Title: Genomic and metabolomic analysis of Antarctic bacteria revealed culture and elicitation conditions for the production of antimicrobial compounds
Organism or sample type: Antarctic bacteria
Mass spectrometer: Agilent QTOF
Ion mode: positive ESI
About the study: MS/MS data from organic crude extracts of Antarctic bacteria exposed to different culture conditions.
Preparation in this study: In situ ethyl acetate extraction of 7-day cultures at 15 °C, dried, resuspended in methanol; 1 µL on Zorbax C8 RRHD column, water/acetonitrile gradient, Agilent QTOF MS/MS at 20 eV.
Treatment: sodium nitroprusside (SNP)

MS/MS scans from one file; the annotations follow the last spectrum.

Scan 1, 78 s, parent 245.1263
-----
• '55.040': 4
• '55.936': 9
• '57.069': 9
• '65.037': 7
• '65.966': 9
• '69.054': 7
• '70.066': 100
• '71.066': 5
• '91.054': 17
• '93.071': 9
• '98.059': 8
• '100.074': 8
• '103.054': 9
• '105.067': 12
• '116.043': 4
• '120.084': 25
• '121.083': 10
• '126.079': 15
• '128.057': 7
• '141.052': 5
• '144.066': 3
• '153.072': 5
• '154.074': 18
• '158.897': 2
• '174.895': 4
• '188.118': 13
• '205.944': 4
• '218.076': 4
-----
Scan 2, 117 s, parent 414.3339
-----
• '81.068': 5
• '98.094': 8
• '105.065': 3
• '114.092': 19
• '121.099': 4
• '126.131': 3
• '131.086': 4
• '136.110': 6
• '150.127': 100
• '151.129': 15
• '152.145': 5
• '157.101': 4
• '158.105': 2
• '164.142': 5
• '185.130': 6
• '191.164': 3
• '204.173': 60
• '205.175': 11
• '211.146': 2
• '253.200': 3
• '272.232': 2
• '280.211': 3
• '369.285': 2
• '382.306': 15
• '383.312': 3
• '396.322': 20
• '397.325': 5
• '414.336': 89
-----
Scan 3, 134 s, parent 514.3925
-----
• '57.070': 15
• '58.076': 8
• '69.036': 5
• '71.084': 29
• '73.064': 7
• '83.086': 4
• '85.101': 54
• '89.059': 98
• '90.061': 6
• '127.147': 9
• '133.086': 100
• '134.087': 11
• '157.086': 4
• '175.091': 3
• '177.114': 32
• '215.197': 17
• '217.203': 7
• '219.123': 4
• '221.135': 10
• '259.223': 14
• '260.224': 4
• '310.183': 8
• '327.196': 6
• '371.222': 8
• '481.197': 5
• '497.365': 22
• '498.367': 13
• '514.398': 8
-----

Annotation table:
1 (245.1263): Formula C14H16N2O2, ion [M+H]+. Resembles cyclo(L-Phe-D-Pro) (O=C1NC(Cc2ccccc2)C(=O)N2CCCC12) but not peak for peak; possibly an isomer. Belongs to Organic acids and derivatives / Carboxylic acids and derivatives.
Peak formulas, by exact mass: 70.066 C4H8N+; 91.054 C7H7+; 93.071 C7H9+; 98.059 C5H8NO+; 103.054 C8H7+; 105.067 C3H9N2O2+
2 (414.3339): Ion C27H44NO2+, likely [M+H]+ of C27H43NO2; structure open. Class: Steroids and steroid derivatives.
Peak formulas, by exact mass: 81.068 C6H9+; 114.092 C6H12NO+; 131.086 C10H11+; 150.127 C10H16N+; 164.142 C11H18N+; 204.173 C14H22N+; 382.306 C26H40NO+ (loss of CH4O); 396.322 C27H42NO+ (loss of H2O); 414.336 C27H44NO2+ precursor
Structure candidates for C27H43NO2 [M+H]+, most likely first: CC1CCC2C(C)C3C(CC4C5CC=C6CC(O)CCC6(C)C5CCC43C)[N+]2([O-])C1 (in silico), p=0.10; Rubijervine, CC1CCC2C(C)C3C(CC4C5CC=C6CC(O)CCC6(C)C5CC(O)C43C)N2C1, p=0.06; something else, p=0.84
3 (514.3925): The ion is C25H56NO9+. Class: Organooxygen compounds.
Peak formulas, by exact mass: 57.070 C4H9+; 71.084 C5H11+; 73.064 C4H9O+; 85.101 C6H13+; 89.059 C4H9O2+; 127.147 C9H19+; 133.086 C6H13O3+; 157.086 C8H13O3+; 497.365 C25H53O9+ (loss of NH3); 498.367 C24H52NO9+ (loss of CH4); 514.398 C25H56NO9+ precursor
